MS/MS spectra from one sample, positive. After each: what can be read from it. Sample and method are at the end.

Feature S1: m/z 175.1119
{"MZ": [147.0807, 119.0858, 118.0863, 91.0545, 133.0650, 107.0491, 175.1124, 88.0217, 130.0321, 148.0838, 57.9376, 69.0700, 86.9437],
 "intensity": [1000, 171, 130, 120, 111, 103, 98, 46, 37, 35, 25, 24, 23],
 "ion": ["C10H11O+ (C2H4 lost)", "C9H11+ (C3H4O lost)", "", "C7H7+ (C5H8O lost)", "C9H9O+ (C3H6 lost)", "C7H7O+ (C5H8 lost)", "C12H15O+ (precursor)", "", "", "", "", "", ""]}
Best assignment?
Composition C12H15O+; not identified further. Observed at 11.5 min.

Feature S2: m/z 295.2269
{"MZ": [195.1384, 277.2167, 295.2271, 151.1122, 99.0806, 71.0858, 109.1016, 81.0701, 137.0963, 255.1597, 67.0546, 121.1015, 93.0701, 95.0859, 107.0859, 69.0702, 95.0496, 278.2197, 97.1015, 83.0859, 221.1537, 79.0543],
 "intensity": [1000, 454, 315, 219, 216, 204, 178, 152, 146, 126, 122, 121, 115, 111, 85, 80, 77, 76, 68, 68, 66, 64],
 "ion": ["C12H19O2+", "C18H29O2+ (H2O lost)", "C18H31O3+ (precursor)", "C10H15O+", "C6H11O+", "C5H11+", "C8H13+", "C6H9+", "C9H13O+", "", "C5H7+", "C9H13+", "C7H9+", "C7H11+", "C8H11+", "C5H9+", "C6H7O+", "", "C7H13+", "C6H11+", "C14H21O2+ (C4H10O lost)", "C6H7+"]}
Identity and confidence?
Composition C18H31O3+; not identified further. Observed at 11.7 min.

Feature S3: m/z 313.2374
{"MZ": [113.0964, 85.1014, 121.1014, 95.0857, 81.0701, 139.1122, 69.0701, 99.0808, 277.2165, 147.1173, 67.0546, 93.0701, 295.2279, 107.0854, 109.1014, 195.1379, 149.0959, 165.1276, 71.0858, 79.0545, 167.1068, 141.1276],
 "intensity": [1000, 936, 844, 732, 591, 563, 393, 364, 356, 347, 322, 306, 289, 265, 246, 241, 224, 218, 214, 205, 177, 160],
 "ion": ["C7H13O+", "C6H13+", "C9H13+", "C7H11+", "C6H9+", "C9H15O+", "C5H9+", "C6H11O+", "C18H29O2+ (2 H2O lost)", "C11H15+", "C5H7+", "C7H9+", "C18H31O3+ (H2O lost)", "C8H11+", "C8H13+", "", "C10H13O+", "C11H17O+", "C5H11+", "C6H7+", "C10H15O2+", ""]}
Annotation?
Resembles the [M+H-H2O]+ spectrum of FA 18:1;O2 (m/z 297.2424); the precursor differs by +O. That gives C18H33O4+. Reads as an extra oxygen (hydroxylated or oxidized form). The formula is firmer than the structure. Observed at 11.7 min.

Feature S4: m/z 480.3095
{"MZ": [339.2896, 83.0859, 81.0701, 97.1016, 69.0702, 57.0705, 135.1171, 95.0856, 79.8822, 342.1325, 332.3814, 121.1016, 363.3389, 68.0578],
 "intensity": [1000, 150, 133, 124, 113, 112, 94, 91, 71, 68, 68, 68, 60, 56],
 "ion": ["C21H39O3+", "C6H11+", "C6H9+", "C7H13+", "C5H9+", "C4H9+", "C10H15+", "C7H11+", "", "", "", "C9H13+", "", ""]}
Which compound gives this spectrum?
Level 3: LPE 18:1 | C23H46NO7P | [M+H]+. Observed at 11.7 min.

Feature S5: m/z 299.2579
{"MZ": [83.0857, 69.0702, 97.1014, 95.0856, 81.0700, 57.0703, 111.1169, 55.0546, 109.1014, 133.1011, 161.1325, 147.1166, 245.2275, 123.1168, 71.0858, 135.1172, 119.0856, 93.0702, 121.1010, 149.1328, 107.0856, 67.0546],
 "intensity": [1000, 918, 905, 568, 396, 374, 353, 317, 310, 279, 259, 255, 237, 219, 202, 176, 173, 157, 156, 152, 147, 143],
 "ion": ["C6H11+", "C5H9+", "C7H13+", "C7H11+", "C6H9+", "C4H9+", "C8H15+", "C4H7+", "C8H13+", "C10H13+", "C12H17+", "C11H15+", "C18H29+ (3 H2O lost)", "C9H15+", "C5H11+", "C10H15+", "C9H11+", "C7H9+", "C9H13+", "C11H17+", "C8H11+", "C5H7+"]}
Best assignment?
Composition C18H35O3+; not identified further. Observed at 11.9 min.

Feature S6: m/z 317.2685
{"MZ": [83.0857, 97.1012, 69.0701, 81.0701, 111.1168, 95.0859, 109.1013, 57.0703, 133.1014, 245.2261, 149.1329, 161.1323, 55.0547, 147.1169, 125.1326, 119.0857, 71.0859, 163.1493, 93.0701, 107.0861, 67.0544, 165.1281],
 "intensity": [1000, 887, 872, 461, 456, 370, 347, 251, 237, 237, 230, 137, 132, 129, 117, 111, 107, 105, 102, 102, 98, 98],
 "ion": ["C6H11+", "C7H13+", "C5H9+", "C6H9+", "C8H15+", "C7H11+", "C8H13+", "C4H9+", "C10H13+", "C18H29+ (H8O4 lost)", "C11H17+", "C12H17+", "C4H7+", "C11H15+", "C9H17+", "C9H11+", "C5H11+", "C12H19+", "C7H9+", "C8H11+", "C5H7+", "C11H17O+"]}
Identity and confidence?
C18H37O4+; most likely C18H36O4 as [M+H]+. No structure assigned. Observed at 11.9 min.

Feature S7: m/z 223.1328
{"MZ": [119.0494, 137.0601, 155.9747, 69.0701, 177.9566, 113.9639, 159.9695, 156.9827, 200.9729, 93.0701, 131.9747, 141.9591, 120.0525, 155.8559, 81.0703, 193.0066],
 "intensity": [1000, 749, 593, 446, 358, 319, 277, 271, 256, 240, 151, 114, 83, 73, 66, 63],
 "ion": ["C8H7O+", "C8H9O2+ (C5H10O lost)", "", "C5H9+", "", "", "", "", "", "C7H9+", "", "", "", "", "C6H9+", ""]}
Identity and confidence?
Composition C13H19O3+; not identified further. Observed at 11.9 min.
Chance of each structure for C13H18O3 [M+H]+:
- 5-hydroxypentyl 4-methylbenzoate, Cc1ccc(C(=O)OCCCCCO)cc1 0.29
- something else 0.71

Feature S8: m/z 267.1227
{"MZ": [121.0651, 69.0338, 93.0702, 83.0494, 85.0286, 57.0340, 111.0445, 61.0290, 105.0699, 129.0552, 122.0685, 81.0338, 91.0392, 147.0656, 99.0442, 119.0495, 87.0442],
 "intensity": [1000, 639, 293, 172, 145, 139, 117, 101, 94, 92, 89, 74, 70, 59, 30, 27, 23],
 "ion": ["C8H9O+", "C4H5O+", "C7H9+", "C5H7O+", "C4H5O2+", "C3H5O+", "C6H7O2+", "C2H5O2+", "C8H9+", "C6H9O3+", "", "C5H5O+", "C3H7O3+", "C6H11O4+", "", "", ""]}
Best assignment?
Composition C14H19O5+; not identified further. Observed at 12.1 min.
Chance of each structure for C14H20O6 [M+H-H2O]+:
- Cc1ccc(C2OC(CO)C(O)C(C(O)CO)O2)cc1 0.06
- Cc1ccc(C2OCC(O)C(C(O)C(O)CO)O2)cc1 0.06
- something else 0.88

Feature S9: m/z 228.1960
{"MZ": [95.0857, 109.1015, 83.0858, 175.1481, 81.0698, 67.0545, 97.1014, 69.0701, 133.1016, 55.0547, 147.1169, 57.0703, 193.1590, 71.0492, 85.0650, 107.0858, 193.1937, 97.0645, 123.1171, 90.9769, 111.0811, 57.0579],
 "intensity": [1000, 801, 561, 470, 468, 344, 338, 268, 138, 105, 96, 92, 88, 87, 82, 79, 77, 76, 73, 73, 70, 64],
 "ion": ["C7H11+", "C8H13+", "C6H11+", "C13H19+ (2 H2O + NH3 lost)", "C6H9+", "C5H7+", "C7H13+", "C5H9+", "C10H13+ (C3H13NO2 lost)", "C4H7+", "C11H15+ (C2H11NO2 lost)", "C4H9+", "C13H21O+ (H2O + NH3 lost)", "C4H7O+", "C5H9O+", "C8H11+", "", "C6H9O+", "C9H15+", "", "C7H11O+", ""]}
Which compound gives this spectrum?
Composition C13H26NO2+; not identified further. Observed at 12.1 min.

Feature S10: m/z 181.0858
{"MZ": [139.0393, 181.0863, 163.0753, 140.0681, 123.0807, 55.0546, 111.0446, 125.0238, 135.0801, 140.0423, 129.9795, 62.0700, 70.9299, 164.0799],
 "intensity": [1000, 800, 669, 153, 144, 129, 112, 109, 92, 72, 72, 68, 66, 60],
 "ion": ["C7H7O3+ (C3H6 lost)", "C10H13O3+ (precursor)", "C10H11O2+ (H2O lost)", "", "C8H11O+ (C2H2O2 lost)", "C4H7+", "C6H7O2+ (C4H6O lost)", "C6H5O3+ (C4H8 lost)", "C9H11O+ (CH2O2 lost)", "", "", "", "", ""]}
What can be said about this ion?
C10H13O3+; most likely C10H12O3 as [M+H]+. No structure assigned. Observed at 12.1 min.

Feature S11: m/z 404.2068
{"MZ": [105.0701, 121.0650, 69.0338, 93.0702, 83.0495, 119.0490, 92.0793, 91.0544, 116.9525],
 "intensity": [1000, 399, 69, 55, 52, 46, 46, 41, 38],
 "ion": ["C8H9+", "C8H9O+", "C4H5O+", "C7H9+", "C5H7O+", "C8H7O+", "", "C7H7+", ""]}
What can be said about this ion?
C22H30NO6+; most likely C22H26O6 as [M+NH4]+. No structure assigned. Observed at 12.1 min.
Chance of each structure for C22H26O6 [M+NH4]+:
- Cc1ccc(C2OC3COC(c4ccc(C)cc4)OC3C(C(O)CO)O2)cc1 0.47
- Cc1ccc(C2OCC(C(O)C(O)C3COC(c4ccc(C)cc4)O3)O2)cc1 0.09
- Cc1ccccc1C1OC2COC(c3ccccc3C)OC2C(C(O)CO)O1 0.04
- Cc1ccc(C2OCC(C3OC(c4ccc(C)cc4)OC3C(O)CO)O2)cc1 0.03
- something else 0.37

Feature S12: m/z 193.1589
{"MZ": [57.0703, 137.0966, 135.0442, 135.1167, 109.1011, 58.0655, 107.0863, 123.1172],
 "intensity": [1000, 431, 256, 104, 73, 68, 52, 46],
 "ion": ["C4H9+", "C9H13O+ (C4H8 lost)", "", "C10H15+ (C3H6O lost)", "C8H13+ (C5H8O lost)", "", "C8H11+ (C5H10O lost)", "C9H15+ (C4H6O lost)"]}
Which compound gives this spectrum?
Composition C13H21O+; not identified further. Observed at 12.2 min.

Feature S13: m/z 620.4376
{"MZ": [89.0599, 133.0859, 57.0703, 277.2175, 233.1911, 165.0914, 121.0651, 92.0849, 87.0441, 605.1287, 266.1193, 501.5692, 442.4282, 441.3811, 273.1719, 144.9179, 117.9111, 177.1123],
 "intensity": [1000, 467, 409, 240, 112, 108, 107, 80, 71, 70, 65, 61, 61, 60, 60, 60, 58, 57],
 "ion": ["C4H9O2+", "C6H13O3+", "C4H9+", "C18H29O2+", "C16H25O+", "C10H13O2+", "C8H9O+", "", "C4H7O2+", "", "", "", "C27H56NO3+", "", "", "", "", "C8H17O4+"]}
Best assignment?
C32H62NO10+; most likely C32H58O10 as [M+NH4]+. No structure assigned. Observed at 12.2 min.
Chance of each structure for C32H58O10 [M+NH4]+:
- Igepal CA, CC(C)(C)CC(C)(C)c1ccc(OCCOCCOCCOCCOCCOCCOCCOCCOCCO)cc1 0.48
- CCCCCCCCc1ccc(OCCOCCOCCOCCOCCOCCOCCOCCOCCO)cc1 0.10
- something else 0.42

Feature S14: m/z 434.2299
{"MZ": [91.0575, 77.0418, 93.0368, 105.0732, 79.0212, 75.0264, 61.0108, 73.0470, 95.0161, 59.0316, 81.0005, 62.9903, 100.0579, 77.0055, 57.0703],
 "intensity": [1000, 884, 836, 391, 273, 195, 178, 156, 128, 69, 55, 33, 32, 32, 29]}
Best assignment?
Not annotated. Observed at 12.3 min.

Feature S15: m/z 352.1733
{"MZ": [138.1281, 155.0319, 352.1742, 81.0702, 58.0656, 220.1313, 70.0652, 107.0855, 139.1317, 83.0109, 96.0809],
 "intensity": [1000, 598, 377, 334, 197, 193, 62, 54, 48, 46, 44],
 "ion": ["C9H16N+", "C5H8NaO4+", "C16H27NNaO6+ (precursor)", "C6H9+", "C3H8N+", "C11H19NNaO2+", "C4H8N+", "C8H11+", "", "C2H4NaO2+", "C6H10N+"]}
What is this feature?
C16H27NNaO6+; most likely C16H27NO6 as [M+Na]+. No structure assigned. Observed at 12.3 min.

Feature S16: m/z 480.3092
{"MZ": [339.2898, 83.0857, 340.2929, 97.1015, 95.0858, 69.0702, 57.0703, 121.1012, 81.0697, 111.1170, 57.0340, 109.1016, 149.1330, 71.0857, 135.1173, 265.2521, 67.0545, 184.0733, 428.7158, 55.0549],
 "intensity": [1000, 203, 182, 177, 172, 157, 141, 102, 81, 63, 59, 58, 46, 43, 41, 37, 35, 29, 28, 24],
 "ion": ["C21H39O3+", "C6H11+", "", "C7H13+", "C7H11+", "C5H9+", "C4H9+", "C9H13+", "C6H9+", "C8H15+", "C3H5O+", "C8H13+", "C11H17+", "C5H11+", "C10H15+", "", "", "", "", ""]}
Which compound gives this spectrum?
[M+H]+ of LPE 18:1, C23H46NO7P (rule-based lipid annotation). Observed at 12.4 min.

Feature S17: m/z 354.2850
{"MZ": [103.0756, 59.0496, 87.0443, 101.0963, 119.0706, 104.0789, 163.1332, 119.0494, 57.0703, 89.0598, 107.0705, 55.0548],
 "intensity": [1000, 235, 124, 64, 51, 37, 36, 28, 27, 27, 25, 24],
 "ion": ["C5H11O2+", "C3H7O+", "C4H7O2+", "C6H13O+", "C5H11O3+", "", "", "", "", "", "", ""]}
Identity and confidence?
C17H40NO6+; most likely C17H36O6 as [M+NH4]+. No structure assigned. Observed at 12.4 min.
Chance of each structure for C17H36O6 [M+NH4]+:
- CCCCOCCOCCOCOCCOCCOCCCC 0.37
- something else 0.63

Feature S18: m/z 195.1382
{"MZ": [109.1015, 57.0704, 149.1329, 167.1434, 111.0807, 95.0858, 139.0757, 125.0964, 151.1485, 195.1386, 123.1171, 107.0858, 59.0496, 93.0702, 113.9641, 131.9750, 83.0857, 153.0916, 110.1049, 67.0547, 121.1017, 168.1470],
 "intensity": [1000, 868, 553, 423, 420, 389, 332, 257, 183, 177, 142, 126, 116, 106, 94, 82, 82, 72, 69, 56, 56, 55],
 "ion": ["C8H13+ (C4H6O2 lost)", "C4H9+", "C11H17+ (CH2O2 lost)", "C11H19O+ (CO lost)", "C7H11O+ (C5H8O lost)", "C7H11+", "C8H11O2+ (C4H8 lost)", "C8H13O+ (C4H6O lost)", "C11H19+ (CO2 lost)", "C12H19O2+ (precursor)", "C9H15+ (C3H4O2 lost)", "C8H11+ (C4H8O2 lost)", "C3H7O+", "C7H9+", "", "", "C6H11+", "C9H13O2+ (C3H6 lost)", "", "C5H7+", "C9H13+ (C3H6O2 lost)", ""]}
Best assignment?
Composition C12H19O2+; not identified further. Observed at 12.4 min.

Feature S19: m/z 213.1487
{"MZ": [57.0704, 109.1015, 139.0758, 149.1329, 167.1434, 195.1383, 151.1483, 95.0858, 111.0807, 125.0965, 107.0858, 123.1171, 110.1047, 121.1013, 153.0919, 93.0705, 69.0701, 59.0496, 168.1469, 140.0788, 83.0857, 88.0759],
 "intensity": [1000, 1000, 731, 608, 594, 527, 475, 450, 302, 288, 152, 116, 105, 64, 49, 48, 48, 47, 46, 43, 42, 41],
 "ion": ["C4H9+", "C8H13+", "C8H11O2+ (C4H10O lost)", "C11H17+ (CH2O2 + H2O lost)", "C11H19O+ (CH2O2 lost)", "C12H19O2+ (H2O lost)", "C11H19+ (CH2O3 lost)", "C7H11+", "C7H11O+", "C8H13O+ (C4H8O2 lost)", "C8H11+", "C9H15+ (C3H6O3 lost)", "", "C9H13+ (C3H8O3 lost)", "C9H13O2+ (C3H8O lost)", "C7H9+", "C5H9+", "C3H7O+", "", "", "C6H11+", ""]}
Annotation?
C12H21O3+; most likely C12H20O3 as [M+H]+. No structure assigned. Observed at 12.4 min.

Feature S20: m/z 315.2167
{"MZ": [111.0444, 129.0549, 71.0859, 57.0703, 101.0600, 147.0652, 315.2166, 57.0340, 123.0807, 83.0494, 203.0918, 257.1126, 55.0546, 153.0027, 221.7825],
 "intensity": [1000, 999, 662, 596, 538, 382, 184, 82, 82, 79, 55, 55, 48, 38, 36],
 "ion": ["C6H7O2+", "C6H9O3+", "C5H11+", "C4H9+", "C5H9O2+", "C6H11O4+", "C17H31O5+ (precursor)", "C3H5O+", "C8H11O+", "C5H7O+", "C9H15O5+", "", "C4H7+", "", ""]}
What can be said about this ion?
Composition C17H31O5+; not identified further. Observed at 12.5 min.

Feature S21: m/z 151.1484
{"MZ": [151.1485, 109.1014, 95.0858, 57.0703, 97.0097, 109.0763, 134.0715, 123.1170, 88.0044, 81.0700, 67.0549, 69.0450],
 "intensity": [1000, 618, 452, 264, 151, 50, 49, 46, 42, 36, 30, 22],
 "ion": ["C11H19+ (precursor)", "C8H13+ (C3H6 lost)", "C7H11+ (C4H8 lost)", "C4H9+ (C7H10 lost)", "", "", "", "C9H15+ (C2H4 lost)", "", "C6H9+ (C5H10 lost)", "C5H7+ (C6H12 lost)", ""]}
Annotation?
Composition C11H19+; not identified further. Observed at 12.5 min.

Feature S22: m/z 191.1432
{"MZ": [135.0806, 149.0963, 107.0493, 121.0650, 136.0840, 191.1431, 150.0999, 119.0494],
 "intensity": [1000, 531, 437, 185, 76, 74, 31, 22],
 "ion": ["C9H11O+ (C4H8 lost)", "C10H13O+ (C3H6 lost)", "C7H7O+ (C6H12 lost)", "C8H9O+ (C5H10 lost)", "", "C13H19O+ (precursor)", "", ""]}
What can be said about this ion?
Composition C13H19O+; not identified further. Observed at 12.5 min.

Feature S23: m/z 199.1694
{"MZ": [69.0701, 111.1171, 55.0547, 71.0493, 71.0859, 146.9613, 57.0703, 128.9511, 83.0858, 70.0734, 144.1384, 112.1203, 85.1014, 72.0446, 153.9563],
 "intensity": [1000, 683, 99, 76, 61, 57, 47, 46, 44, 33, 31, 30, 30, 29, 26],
 "ion": ["C5H9+", "C8H15+ (C4H8O2 lost)", "C4H7+", "C4H7O+", "C5H11+", "", "C4H9+", "", "C6H11+", "", "", "", "", "", ""]}
What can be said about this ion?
Composition C12H23O2+; not identified further. Observed at 12.6 min.
Chance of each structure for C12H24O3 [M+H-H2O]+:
- CC(C)C(=O)OCC(C)(C)C(O)C(C)C 0.16
- something else 0.84

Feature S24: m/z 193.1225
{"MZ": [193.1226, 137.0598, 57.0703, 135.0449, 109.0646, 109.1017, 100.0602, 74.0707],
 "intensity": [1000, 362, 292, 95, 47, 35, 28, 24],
 "ion": ["C12H17O2+ (precursor)", "C8H9O2+ (C4H8 lost)", "C4H9+", "C8H7O2+ (C4H10 lost)", "C7H9O+ (C5H8O lost)", "C8H13+ (C4H4O2 lost)", "", ""]}
What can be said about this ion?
C12H17O2+; most likely C12H16O2 as [M+H]+. No structure assigned. Class: Benzene and substituted derivatives. Observed at 12.6 min.
Chance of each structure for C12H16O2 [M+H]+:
- 3-tert-butyl-4-methoxybenzaldehyde, COc1ccc(C=O)cc1C(C)(C)C 0.10
- 5-tert-butyl-2-methoxybenzaldehyde, COc1ccc(C(C)(C)C)cc1C=O 0.05
- something else 0.85

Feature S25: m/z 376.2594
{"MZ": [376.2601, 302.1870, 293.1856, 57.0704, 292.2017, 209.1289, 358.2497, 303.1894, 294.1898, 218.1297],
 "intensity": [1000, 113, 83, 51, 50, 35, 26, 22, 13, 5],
 "ion": ["C21H34N3O3+ (precursor)", "C17H24N3O2+ (C4H10O lost)", "C16H25N2O3+ (C5H9N lost)", "C4H9+", "C16H26N3O2+ (C5H8O lost)", "C11H17N2O2+", "C21H32N3O2+ (H2O lost)", "", "", "C12H16N3O+"]}
What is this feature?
Composition C21H34N3O3+; not identified further. Observed at 12.6 min.

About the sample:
Run type: pooled QC
Method: positive mode, data-dependent MS2, Q Exactive
Project: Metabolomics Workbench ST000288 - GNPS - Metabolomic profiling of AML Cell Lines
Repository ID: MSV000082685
